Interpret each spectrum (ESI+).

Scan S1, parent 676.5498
379.284/86 <C23H39O4+>
381.299/351 <C23H41O4+>
405.299/221 <C25H41O4+>
407.312/58
409.336/55
571.472/316 <C37H63O4+>
616.171/47
641.490/45
659.518/86
676.550/999 <precursor>
Assignment: C41H74NO6+; most likely C41H70O6 as [M+NH4]+. No structure assigned. Class: Glycerolipids. (p = 0.94). Eluted at 7.9 min.

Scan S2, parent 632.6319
252.270/49 <C17H34N+>
264.269/606 <C18H34N+>
265.253/7
282.279/90 <C18H36NO+>
368.389/20
392.385/10
602.617/21
614.622/103 <C42H80NO+>
630.602/7
632.631/999 <precursor>
Assignment: Composition C42H82NO2+; not identified further. (p = 1.00). Eluted at 8.4 min.

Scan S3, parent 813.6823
86.098/21
125.001/46 <C2H6O4P+>
184.073/568 <C5H15NO4P+>
184.850/24
184.963/41
185.068/23 <C4H14N2O4P+>
185.168/20
795.665/192
811.066/86
813.677/999 <precursor>
Assignment: Fragments are those of a sphingomyelin. Mass fits SM 42:2;O2, C47H93N2O6P, as [M+H]+. Eluted at 7.6 min.

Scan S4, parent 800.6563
252.269/27
264.269/168 <C18H34N+>
356.352/19
590.583/76
602.586/379 <C40H76NO2+>
604.599/41
620.595/424 <C40H78NO3+>
638.606/47 <C40H80NO4+>
782.647/999 <C46H88NO8+>
800.656/320 <precursor>
Assignment: C46H90NO9+; most likely C46H89NO9 as [M+H]+. No structure assigned. Class: Fatty Acyls. (p = 1.00). Eluted at 7.8 min.

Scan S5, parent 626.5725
95.086/23
313.276/39
325.274/151 <C20H37O3+>
327.290/334 <C20H39O3+>
339.293/344
341.304/103 <C21H41O3+>
355.324/20
591.534/999 <C38H71O4+>
609.566/16
626.566/261 <precursor>
Assignment: Composition C38H76NO5+; not identified further. (p = 1.00). Eluted at 8.3 min.

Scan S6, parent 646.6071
82.065/9
252.267/76
264.269/441 <C18H34N+>
282.279/82 <C18H36NO+>
290.302/14
382.381/8
616.607/87 <C41H78NO2+>
628.533/14
628.602/337 <C42H78NO2+>
646.611/999 <precursor>
Assignment: Cer 18:1;O2/24:2, C42H79NO3, [M+H]+; ceramide by its class-specific fragments. Eluted at 7.8 min.

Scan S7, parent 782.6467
264.269/112 <C18H34N+>
390.277/54
393.336/123 <C25H45O3+>
419.352/19 <C27H47O3+>
590.586/28 <C39H76NO2+>
602.585/221 <C40H76NO2+>
604.603/46 <C40H78NO2+>
620.595/75 <C40H78NO3+>
641.581/80
782.640/999
Assignment: hexosylceramide; HexCer 18:1;O2/22:1; C46H87NO8; [M+H]+. Possibly an in-source product of S4. Eluted at 7.8 min.

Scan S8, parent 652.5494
237.221/40 <C16H29O+>
353.268/119 <C21H37O4+>
355.283/154 <C21H39O4+>
379.283/168 <C23H39O4+>
381.300/999 <C23H41O4+>
407.315/52 <C25H43O4+>
409.329/35
547.471/551 <C35H63O4+>
575.500/163
652.548/814 <precursor>
Assignment: [M+NH4]+ of TG 36:2, C39H70O6 (rule-based lipid annotation). Eluted at 8.1 min.

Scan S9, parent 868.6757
59.064/28
184.074/166 <C5H15NO4P+>
264.269/25 <C18H34N+>
612.606/25
630.616/93
648.627/13
792.668/205
810.675/56 <C48H93NO6P+>
865.906/20
868.684/999 <precursor>
Assignment: Lipid: PC 42:3 (C50H94NO8P, [M+H]+). Eluted at 7.9 min.

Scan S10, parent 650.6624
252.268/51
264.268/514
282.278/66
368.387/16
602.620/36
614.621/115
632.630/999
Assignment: Unassigned. Eluted at 8.4 min.

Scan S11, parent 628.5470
211.207/17
239.240/37
355.284/999 <C21H39O4+>
383.315/456 <C23H43O4+>
495.448/11
523.471/539 <C33H63O4+>
551.501/181 <C35H67O4+>
628.550/836 <precursor>
Assignment: C37H74NO6+; most likely C37H70O6 as [M+NH4]+. No structure assigned. (p = 1.00). Eluted at 8.4 min.

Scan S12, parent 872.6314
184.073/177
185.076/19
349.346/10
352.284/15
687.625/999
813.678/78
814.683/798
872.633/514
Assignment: [M+H]+ of PS 42:2, C48H90NO10P (rule-based lipid annotation). Eluted at 7.7 min.

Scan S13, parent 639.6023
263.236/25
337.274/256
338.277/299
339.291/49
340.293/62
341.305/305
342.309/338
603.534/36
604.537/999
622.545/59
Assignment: Unknown. Eluted at 8.2 min.

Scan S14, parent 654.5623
239.238/27
355.285/307 <C21H39O4+>
381.301/999 <C23H41O4+>
383.316/499 <C23H43O4+>
409.331/226 <C25H45O4+>
411.346/27
521.456/119 <C33H61O4+>
549.486/716 <C35H65O4+>
577.517/206 <C37H69O4+>
654.564/904 <precursor>
Assignment: triacylglycerol; TG 36:1; C39H72O6; [M+NH4]+. Eluted at 8.4 min.

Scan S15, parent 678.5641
237.224/16
245.227/16
263.237/52 <C18H31O+>
379.284/160 <C23H39O4+>
381.300/653 <C23H41O4+>
407.316/739 <C25H43O4+>
573.487/704 <C37H65O4+>
601.516/92 <C39H69O4+>
661.538/118 <C41H73O6+>
678.564/999 <precursor>
Assignment: C41H76NO6+; most likely C41H72O6 as [M+NH4]+. No structure assigned. (p = 0.99). Eluted at 8.2 min.

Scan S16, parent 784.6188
339.290/14
390.276/221 <C20H41NO4P+>
392.292/32 <C20H43NO4P+>
393.337/84 <C25H45O3+>
395.352/466 <C25H47O3+>
518.360/38 <C27H53NO6P+>
604.599/14
643.600/178
766.649/41
784.618/999 <precursor>
Assignment: C45H87NO7P+; most likely C45H86NO7P as [M+H]+. No structure assigned. Class: Glycerophospholipids. (p = 0.99). Eluted at 8.3 min.

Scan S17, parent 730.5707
265.253/64 <C18H33O+>
294.315/108 <C20H40N+>
307.300/157 <C21H39O+>
339.289/975 <C21H39O3+>
392.291/999 <C20H43NO4P+>
462.297/186
466.328/63
589.552/646
712.561/108
730.570/531 <precursor>
Assignment: C41H80NO7P, [M+H]+: PE O-36:2 or an isomer (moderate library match). Eluted at 7.7 min.

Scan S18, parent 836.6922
262.252/118 <C18H32N+>
264.268/86 <C18H34N+>
290.280/24
612.605/22
630.614/34
638.618/135
656.630/461
674.644/60 <C44H84NO3+>
792.665/33
818.684/999 <C50H92NO7+>
Assignment: C50H94NO8+; most likely C50H93NO8 as [M+H]+. No structure assigned. (p = 0.97). Eluted at 8.1 min.

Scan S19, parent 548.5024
107.050/248 <C7H7O+>
149.060/662 <C9H9O2+>
163.112/120 <C11H15O+>
167.071/340 <C9H11O3+>
205.122/64 <C13H17O2+>
219.174/66 <C15H23O+>
419.352/999 <C27H47O3+>
475.415/935 <C31H55O3+>
531.476/171 <C35H63O3+>
548.503/493 <precursor>
Assignment: Composition C35H66NO3+; not identified further. (p = 1.00). Eluted at 8.2 min.

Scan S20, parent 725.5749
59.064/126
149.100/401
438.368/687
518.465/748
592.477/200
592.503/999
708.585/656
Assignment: Unknown. Eluted at 7.6 min.

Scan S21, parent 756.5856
337.274/46 <C21H37O3+>
339.290/195 <C21H39O3+>
365.306/91 <C23H41O3+>
367.320/211 <C23H43O3+>
390.276/89 <C20H41NO4P+>
392.290/40 <C20H43NO4P+>
418.307/105 <C22H45NO4P+>
420.322/26 <C22H47NO4P+>
615.570/181 <C41H75O3+>
756.588/999 <precursor>
Assignment: C43H83NO7P+; most likely C43H82NO7P as [M+H]+. No structure assigned. (p = 0.98). Eluted at 7.8 min.

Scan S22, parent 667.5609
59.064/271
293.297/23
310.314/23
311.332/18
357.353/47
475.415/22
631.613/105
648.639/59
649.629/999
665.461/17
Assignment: No confident match or formula. Eluted at 8.1 min.

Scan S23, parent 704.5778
261.221/30 <C18H29O+>
263.236/29 <C18H31O+>
405.300/133 <C25H41O4+>
407.315/552 <C25H43O4+>
409.330/168 <C25H45O4+>
433.330/17
599.501/466 <C39H67O4+>
669.541/22
687.553/178 <C43H75O6+>
704.580/999 <precursor>
Assignment: Lipid: TG 40:4 (C43H74O6, [M+NH4]+). Eluted at 8.3 min.

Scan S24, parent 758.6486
266.283/22
284.296/68 <C18H38NO+>
302.304/25
307.300/34
312.325/26
560.572/36
578.583/868 <C42H74+•>
589.551/289
596.593/999 <C42H76O+•>
740.642/19
Assignment: Composition C44H88NO8+; not identified further. (p = 0.99). Eluted at 7.6 min.

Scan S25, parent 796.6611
250.250/14
262.254/236 <C18H32N+>
280.262/23
586.592/18
598.590/120
616.598/432 <C45H76+•>
634.609/52
778.651/999 <C47H88NO7+>
796.660/497 <precursor>
Assignment: C47H90NO8+; most likely C47H89NO8 as [M+H]+. No structure assigned. Class: Sphingolipids. (p = 0.98). Eluted at 7.8 min.

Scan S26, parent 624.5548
263.235/25
265.275/43
325.275/312 <C20H37O3+>
327.289/339 <C20H39O3+>
337.272/233 <C21H37O3+>
339.287/423
589.518/999 <C38H69O4+>
606.600/30
607.519/152
624.552/509 <precursor>
Assignment: [M+NH4]+ of DG 35:2, C38H70O5 (rule-based lipid annotation). Eluted at 7.9 min.

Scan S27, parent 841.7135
184.074/194 <C5H15NO4P+>
264.268/7
631.620/8
642.611/10
643.619/42
660.628/6
661.631/51
823.680/172 <C49H94NO6P+•>
830.657/12
841.711/999 <precursor>
Assignment: sphingomyelin; SM 44:2;O2; C49H97N2O6P; [M+H]+. Sum composition; the individual chains are not resolved. Eluted at 8.0 min.

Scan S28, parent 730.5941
339.288/999 <C21H39O3+>
392.293/441
407.316/117 <C25H43O4+>
409.331/192 <C25H45O4+>
435.349/141 <C27H47O4+>
437.362/111 <C27H49O4+>
589.552/244
597.486/227 <C39H65O4+>
625.507/152 <C40H67NO4+•>
713.563/186
Assignment: Lipid: TG 42:5 (C45H76O6, [M+NH4]+). Eluted at 8.5 min.

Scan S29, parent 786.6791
266.284/19 <C18H36N+>
284.295/46 <C18H38NO+>
302.307/22 <C18H40NO2+>
340.356/25 <C22H46NO+>
588.604/31
606.615/656 <C44H78+•>
624.624/999 <C44H80O+•>
768.660/38
786.676/543 <precursor>
Assignment: Level 3: C46H91NO8 | [M+H]+ | HexCer 40:0;O2 or isomer. Only the total of carbons and double bonds is known. Eluted at 8.1 min.

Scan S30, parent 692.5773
393.300/117 <C24H41O4+>
395.314/343 <C24H43O4+>
407.315/212 <C25H43O4+>
421.332/183 <C26H45O4+>
573.487/222 <C37H65O4+>
577.518/32 <C37H69O4+>
587.501/178 <C38H67O4+>
601.515/79
675.566/128
692.580/999 <precursor>
Assignment: Lipid: TG 39:3 (C42H74O6, [M+NH4]+). Eluted at 8.4 min.

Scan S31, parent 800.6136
184.074/46
264.268/15
602.581/43
620.596/40
659.595/999 <C43H79O4+>
782.644/110
800.622/761 <precursor>
Assignment: Level 3: PE 40:2 | C45H86NO8P | [M+H]+. Eluted at 8.0 min.

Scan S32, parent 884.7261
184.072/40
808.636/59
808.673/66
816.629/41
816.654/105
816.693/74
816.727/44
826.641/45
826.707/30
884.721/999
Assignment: No confident match or formula. Eluted at 7.9 min.

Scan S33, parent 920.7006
184.074/103 <C5H15NO4P+>
735.630/5
861.701/35
862.700/139 <C52H97NO6P+>
885.713/11
894.690/5
917.741/11
920.705/999 <precursor>
Assignment: PC 46:5, C54H98NO8P, [M+H]+; phosphatidylcholine by its class-specific fragments. Eluted at 8.5 min.

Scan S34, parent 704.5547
285.240/26
294.315/37 <C20H40N+>
313.274/458 <C19H37O3+>
364.259/27 <C18H39NO4P+>
392.291/272 <C20H43NO4P+>
420.326/27 <C22H47NO4P+>
436.283/32 <C21H43NO6P+>
563.544/153 <C37H71O3+>
686.545/45 <C39H77NO6P+>
704.557/999 <precursor>
Assignment: C39H79NO7P+; most likely C39H78NO7P as [M+H]+. No structure assigned. (p = 0.98). Eluted at 7.7 min.

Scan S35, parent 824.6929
264.269/202 <C18H34N+>
278.285/41 <C19H36N+>
282.279/20
614.621/20
626.622/144
628.638/23
644.633/449 <C43H82NO2+>
662.642/58 <C43H84NO3+>
806.684/999 <C49H92NO7+>
824.694/433 <precursor>
Assignment: Lipid HexCer 43:2;O2 (C49H93NO8, [M+H]+); chains and positions are not fixed. (p = 0.99). Eluted at 8.2 min.

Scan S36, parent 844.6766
125.001/22 <C2H6O4P+>
184.074/253 <C5H15NO4P+>
184.850/11
184.963/19
185.069/9
185.168/9
580.432/24 <C30H63NO7P+>
661.611/9
841.964/72
844.673/999 <precursor>
Assignment: [M+H]+ of PC 40:1, C48H94NO8P (rule-based lipid annotation). Only the total of carbons and double bonds is known. Eluted at 8.2 min.

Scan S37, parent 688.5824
215.179/36 <C16H23+>
257.191/36 <C18H25O+>
295.242/64 <C22H31+>
313.255/128 <C22H33O+>
341.304/506 <C21H41O3+>
367.317/53
387.288/328 <C25H39O3+>
653.552/354 <C43H73O4+>
671.559/619 <C43H75O5+>
688.584/999 <precursor>
Assignment: Fragments are those of a diacylglycerol. Mass fits DG 18:0_22:5, C43H74O5, as [M+NH4]+. Double-bond positions are not determined. Eluted at 8.2 min.

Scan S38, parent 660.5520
203.177/41
269.223/106
287.240/193 <C20H31O+>
313.271/162
339.288/999 <C21H39O3+>
361.270/150
387.290/105 <C25H39O3+>
625.518/218 <C41H69O4+>
643.524/392
660.552/794 <precursor>
Assignment: C41H74NO5+; most likely C41H70O5 as [M+NH4]+. No structure assigned. Class: Glycerolipids. (p = 0.98). Eluted at 7.7 min.

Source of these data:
Source: Mus musculus
Genotype: db/m control
Material: Sciatic Nerve
Health: control
Method: positive ion mode
Data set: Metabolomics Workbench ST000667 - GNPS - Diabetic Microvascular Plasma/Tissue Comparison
